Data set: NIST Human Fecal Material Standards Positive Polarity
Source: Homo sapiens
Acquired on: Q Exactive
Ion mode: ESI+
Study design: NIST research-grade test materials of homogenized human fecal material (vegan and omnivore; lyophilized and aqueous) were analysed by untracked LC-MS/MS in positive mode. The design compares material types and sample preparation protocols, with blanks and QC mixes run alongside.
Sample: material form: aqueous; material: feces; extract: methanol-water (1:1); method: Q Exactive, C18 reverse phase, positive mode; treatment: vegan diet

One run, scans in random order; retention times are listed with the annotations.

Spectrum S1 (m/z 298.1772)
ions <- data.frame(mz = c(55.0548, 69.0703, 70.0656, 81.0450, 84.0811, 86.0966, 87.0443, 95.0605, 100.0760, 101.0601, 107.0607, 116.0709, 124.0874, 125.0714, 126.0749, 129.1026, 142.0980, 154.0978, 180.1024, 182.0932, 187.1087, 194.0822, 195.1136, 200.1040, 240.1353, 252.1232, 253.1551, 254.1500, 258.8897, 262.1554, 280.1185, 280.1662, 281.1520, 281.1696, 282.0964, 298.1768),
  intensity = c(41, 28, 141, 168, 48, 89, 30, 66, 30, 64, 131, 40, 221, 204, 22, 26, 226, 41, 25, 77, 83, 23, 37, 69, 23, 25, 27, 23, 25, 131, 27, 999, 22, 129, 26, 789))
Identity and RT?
C14H24N3O4+; most likely C14H23N3O4 as [M+H]+. No structure assigned. Likely class: Fatty Acyls. Estimated probability 0.92. RT 0.81 min.
Structure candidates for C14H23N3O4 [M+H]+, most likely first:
  O=C(O)CCCCCCC(=O)NC(CO)Cc1cnc[nH]1 (in silico) (20%)
  other (80%)

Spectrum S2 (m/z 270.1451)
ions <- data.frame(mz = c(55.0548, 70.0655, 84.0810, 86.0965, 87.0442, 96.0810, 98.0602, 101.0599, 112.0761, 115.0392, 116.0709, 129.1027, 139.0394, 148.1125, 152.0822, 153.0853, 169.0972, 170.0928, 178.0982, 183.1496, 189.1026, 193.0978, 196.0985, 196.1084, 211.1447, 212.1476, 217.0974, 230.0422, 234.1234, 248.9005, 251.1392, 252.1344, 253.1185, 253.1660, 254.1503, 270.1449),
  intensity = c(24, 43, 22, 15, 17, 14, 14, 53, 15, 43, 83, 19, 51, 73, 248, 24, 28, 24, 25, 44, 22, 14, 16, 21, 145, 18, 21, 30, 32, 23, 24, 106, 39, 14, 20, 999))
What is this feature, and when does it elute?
Best ion formula, uncertain: C12H20N3O4+. Estimated probability 0.77. RT 0.83 min.

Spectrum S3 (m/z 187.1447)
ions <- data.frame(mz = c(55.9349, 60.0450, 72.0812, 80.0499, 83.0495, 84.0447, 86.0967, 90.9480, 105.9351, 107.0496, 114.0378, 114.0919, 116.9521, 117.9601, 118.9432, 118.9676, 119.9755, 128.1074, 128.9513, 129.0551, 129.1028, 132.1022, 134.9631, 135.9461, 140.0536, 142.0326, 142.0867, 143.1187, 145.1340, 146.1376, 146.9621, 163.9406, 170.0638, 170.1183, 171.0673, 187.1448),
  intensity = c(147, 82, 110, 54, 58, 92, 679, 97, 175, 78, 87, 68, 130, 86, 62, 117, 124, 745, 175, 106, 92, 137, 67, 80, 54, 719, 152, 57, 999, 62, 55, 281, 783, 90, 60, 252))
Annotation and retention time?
Best structure, with high confidence: N-(5-acetamidopentyl)acetamide, CC(=O)NCCCCCNC(C)=O (C9H18N2O2, [M+H]+). Estimated probability 0.92. RT 0.76 min.
Structure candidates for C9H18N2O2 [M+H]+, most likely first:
  N-(5-acetamidopentyl)acetamide, CC(=O)NCCCCCNC(C)=O (92%)
  other (8%)

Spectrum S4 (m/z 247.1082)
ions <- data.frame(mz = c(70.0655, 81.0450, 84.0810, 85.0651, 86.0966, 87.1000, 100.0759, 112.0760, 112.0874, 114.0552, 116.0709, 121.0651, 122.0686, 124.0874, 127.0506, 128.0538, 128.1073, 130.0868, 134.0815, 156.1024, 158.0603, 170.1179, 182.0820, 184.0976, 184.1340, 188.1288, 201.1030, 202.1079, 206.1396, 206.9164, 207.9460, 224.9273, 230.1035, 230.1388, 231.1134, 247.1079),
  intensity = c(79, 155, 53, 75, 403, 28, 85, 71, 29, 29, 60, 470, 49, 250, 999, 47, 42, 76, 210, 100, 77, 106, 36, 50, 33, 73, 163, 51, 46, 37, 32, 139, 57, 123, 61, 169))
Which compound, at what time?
C13H15N2O3+; most likely C13H14N2O3 as [M+H]+. No structure assigned. Estimated probability 0.83. RT 0.95 min.

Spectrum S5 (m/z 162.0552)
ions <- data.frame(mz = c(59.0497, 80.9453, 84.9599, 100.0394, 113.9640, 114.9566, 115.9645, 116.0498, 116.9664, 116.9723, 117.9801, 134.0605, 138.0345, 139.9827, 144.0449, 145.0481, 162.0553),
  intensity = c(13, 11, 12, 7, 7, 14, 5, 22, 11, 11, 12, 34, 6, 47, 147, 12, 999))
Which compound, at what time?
C9H8NO2+; most likely C9H7NO2 as [M+H]+. No structure assigned. Estimated probability 0.98. RT 0.77 min.

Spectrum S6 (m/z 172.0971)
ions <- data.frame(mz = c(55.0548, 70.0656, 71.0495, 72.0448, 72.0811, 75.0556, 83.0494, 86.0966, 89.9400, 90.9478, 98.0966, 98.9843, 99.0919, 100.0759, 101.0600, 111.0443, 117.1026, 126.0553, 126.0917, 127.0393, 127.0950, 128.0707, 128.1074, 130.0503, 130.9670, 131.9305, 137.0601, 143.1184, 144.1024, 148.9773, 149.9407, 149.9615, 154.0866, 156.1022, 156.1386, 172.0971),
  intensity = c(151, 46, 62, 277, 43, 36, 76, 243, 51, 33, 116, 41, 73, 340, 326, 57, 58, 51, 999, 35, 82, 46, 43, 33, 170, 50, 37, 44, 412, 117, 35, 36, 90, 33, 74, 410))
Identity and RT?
The ion is C8H14NO3+. Estimated probability 0.99. RT 0.58 min.

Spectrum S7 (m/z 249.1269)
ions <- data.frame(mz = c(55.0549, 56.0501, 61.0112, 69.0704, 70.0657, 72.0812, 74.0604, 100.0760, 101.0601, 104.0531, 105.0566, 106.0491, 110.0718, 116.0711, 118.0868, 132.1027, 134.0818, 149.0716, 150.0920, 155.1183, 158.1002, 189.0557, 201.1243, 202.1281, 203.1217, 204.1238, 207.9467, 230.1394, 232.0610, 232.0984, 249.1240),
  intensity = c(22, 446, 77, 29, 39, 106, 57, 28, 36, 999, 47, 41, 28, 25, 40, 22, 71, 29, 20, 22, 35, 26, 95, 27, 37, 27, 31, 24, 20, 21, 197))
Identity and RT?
[M+H]+ of met-val (C10H20N2O3S); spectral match. CSCCC(N)C(=O)NC(C(=O)O)C(C)C A positional isomer or stereoisomer could give the same spectrum. RT 0.66 min.

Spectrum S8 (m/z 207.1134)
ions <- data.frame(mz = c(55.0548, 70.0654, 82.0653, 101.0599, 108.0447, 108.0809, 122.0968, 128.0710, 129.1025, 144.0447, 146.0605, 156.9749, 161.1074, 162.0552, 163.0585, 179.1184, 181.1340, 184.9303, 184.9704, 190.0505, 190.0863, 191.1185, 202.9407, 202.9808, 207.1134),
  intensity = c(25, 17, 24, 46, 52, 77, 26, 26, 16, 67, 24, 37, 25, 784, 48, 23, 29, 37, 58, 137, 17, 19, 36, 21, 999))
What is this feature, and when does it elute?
The ion is C11H15N2O2+. Estimated probability 0.97. RT 0.72 min.

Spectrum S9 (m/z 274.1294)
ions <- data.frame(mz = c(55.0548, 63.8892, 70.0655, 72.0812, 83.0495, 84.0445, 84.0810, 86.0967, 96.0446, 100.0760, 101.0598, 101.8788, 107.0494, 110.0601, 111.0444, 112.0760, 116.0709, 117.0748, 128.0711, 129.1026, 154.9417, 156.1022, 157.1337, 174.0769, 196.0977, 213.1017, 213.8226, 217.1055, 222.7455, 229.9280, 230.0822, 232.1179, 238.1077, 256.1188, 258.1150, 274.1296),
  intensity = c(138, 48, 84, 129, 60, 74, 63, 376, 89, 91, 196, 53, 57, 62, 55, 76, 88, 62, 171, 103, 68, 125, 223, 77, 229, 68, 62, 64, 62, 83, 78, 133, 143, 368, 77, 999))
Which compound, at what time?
The ion is C12H20NO6+. Estimated probability 0.99. RT 1.12 min.

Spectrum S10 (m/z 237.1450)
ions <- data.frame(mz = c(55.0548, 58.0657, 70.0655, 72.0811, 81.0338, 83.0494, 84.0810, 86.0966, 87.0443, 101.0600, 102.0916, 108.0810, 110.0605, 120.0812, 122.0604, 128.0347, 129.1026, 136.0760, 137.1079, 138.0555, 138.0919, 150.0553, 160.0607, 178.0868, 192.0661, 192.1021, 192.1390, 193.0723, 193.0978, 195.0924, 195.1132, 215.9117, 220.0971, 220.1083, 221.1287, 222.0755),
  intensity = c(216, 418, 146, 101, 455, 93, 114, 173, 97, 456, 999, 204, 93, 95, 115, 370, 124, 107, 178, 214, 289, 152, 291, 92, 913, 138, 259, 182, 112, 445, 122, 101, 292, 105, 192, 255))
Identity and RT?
The ion is C9H21N2O5+. Another ion of the same compound would help confirm this. Estimated probability 0.91. RT 0.50 min.

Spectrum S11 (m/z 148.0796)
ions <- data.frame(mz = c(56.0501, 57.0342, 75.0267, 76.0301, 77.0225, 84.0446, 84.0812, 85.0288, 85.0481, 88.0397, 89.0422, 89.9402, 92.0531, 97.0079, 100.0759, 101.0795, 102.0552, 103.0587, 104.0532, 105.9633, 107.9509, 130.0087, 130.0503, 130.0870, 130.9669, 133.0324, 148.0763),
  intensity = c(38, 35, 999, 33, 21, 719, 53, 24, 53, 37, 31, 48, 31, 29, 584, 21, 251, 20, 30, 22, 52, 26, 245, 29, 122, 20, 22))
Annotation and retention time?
C6H14NOS+; most likely C6H13NOS as [M+H]+. No structure assigned. Estimated probability 0.97. RT 1.36 min.
Structure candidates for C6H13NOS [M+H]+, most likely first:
  N-(2-methylsulfanylethyl)propanamide, CCC(=O)NCCSC (in silico) (22%)
  other (78%)

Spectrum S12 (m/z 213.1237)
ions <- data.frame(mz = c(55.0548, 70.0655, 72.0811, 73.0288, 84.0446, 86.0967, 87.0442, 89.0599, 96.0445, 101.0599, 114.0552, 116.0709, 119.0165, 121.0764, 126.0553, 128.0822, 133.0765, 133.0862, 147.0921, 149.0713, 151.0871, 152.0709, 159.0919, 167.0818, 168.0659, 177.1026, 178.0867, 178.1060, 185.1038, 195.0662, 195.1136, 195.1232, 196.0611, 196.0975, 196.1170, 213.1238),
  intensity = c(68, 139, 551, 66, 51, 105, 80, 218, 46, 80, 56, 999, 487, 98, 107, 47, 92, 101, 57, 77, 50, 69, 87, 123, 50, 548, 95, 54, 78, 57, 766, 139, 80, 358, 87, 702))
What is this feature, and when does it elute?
C10H17N2O3+; most likely C10H16N2O3 as [M+H]+. No structure assigned. Estimated probability 0.95. RT 0.56 min.
Structure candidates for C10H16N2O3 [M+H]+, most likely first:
  OCCc1cnc(CCO)c(CCO)n1 (in silico) (16%)
  other (84%)

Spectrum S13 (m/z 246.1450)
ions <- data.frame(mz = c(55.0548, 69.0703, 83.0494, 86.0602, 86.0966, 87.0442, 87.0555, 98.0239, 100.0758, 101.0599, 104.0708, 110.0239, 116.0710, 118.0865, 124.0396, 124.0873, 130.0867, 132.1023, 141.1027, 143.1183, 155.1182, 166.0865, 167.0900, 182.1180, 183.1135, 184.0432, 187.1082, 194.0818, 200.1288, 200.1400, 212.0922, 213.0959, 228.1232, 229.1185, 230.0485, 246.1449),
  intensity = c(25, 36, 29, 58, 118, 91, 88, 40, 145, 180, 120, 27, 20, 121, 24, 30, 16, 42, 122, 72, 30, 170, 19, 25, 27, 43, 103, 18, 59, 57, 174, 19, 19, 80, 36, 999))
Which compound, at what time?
C10H20N3O4+; most likely C10H19N3O4 as [M+H]+. No structure assigned. Estimated probability 0.99. RT 0.56 min.
Structure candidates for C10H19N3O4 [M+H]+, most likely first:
  Asparaginyl-Isoleucine, CCC(C)C(NC(=O)C(N)CC(N)=O)C(=O)O (6%)
  Asn-Leu, CC(C)CC(NC(=O)C(N)CC(N)=O)C(=O)O (5%)
  other (89%)

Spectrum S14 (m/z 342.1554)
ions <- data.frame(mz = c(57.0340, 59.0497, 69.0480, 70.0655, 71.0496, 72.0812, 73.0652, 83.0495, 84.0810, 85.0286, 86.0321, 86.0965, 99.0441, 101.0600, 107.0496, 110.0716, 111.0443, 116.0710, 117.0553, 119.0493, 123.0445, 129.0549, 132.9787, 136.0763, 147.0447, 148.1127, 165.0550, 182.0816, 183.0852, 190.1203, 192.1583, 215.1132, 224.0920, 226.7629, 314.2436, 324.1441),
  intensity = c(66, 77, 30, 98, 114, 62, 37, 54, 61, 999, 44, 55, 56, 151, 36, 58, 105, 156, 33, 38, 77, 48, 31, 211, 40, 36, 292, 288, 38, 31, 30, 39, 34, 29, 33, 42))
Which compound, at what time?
C16H24NO7+; most likely C16H23NO7 as [M+H]+. No structure assigned. Estimated probability 0.96. RT 0.99 min.

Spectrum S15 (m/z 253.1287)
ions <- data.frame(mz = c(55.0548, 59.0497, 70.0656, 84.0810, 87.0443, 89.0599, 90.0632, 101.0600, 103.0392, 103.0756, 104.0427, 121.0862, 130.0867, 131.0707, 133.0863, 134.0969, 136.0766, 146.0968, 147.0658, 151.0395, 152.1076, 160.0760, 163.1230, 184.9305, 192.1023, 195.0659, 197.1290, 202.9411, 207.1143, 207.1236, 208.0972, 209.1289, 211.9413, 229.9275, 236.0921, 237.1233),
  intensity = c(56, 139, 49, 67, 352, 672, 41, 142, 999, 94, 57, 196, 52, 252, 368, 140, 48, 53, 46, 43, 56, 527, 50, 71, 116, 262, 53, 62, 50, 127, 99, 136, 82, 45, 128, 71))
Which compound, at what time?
C10H21O7+; most likely C10H20O7 as [M+H]+. No structure assigned. Estimated probability 0.97. RT 1.04 min.

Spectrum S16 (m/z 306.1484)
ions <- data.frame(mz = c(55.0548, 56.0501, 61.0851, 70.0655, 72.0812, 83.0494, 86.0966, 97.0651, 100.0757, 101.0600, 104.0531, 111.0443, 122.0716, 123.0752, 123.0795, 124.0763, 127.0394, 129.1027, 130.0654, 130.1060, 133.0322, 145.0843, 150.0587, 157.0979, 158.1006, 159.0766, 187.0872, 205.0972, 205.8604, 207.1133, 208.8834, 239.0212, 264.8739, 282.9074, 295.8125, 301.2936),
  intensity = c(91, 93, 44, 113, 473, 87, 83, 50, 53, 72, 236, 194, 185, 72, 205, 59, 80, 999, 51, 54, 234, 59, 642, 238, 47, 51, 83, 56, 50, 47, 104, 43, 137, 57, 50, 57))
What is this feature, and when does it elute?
C12H24N3O4S+; most likely C12H23N3O4S as [M+H]+. No structure assigned. Likely class: Carboxylic acids and derivatives. Estimated probability 0.97. RT 1.02 min.
Structure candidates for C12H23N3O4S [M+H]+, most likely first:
  Gly-Val-Met, CSCCC(NC(=O)C(NC(=O)CN)C(C)C)C(=O)O (33%)
  other (67%)

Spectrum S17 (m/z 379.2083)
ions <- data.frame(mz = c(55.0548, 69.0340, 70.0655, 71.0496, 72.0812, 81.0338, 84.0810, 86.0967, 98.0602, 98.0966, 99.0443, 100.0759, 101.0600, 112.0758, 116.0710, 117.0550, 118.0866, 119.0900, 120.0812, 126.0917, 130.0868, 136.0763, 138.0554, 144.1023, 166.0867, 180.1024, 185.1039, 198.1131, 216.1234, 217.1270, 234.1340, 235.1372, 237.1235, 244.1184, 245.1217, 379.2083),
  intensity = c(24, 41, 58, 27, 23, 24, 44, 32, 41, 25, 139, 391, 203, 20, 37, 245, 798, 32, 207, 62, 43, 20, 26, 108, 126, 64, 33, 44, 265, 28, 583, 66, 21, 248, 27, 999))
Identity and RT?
Best ion formula, uncertain: C16H31N2O8+. Estimated probability 0.60. RT 0.51 min.

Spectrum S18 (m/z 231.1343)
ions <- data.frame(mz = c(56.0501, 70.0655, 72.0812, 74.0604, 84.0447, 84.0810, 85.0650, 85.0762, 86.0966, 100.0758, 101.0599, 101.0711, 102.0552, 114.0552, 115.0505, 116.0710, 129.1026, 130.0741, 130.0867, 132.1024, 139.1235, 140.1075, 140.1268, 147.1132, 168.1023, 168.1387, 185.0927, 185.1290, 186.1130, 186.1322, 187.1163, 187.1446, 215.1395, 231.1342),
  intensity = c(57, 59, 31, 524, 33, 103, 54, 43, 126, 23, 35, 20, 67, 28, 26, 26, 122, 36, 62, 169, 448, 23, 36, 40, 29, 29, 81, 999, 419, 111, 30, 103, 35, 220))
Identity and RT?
C10H19N2O4+; most likely C10H18N2O4 as [M+H]+. No structure assigned. Likely class: Carboxylic acids and derivatives. Estimated probability 0.97. RT 0.62 min.
Structure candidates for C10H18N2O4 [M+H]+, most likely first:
  CC(C)C(NN1CCCC1C(=O)O)C(=O)O (11%)
  other (89%)
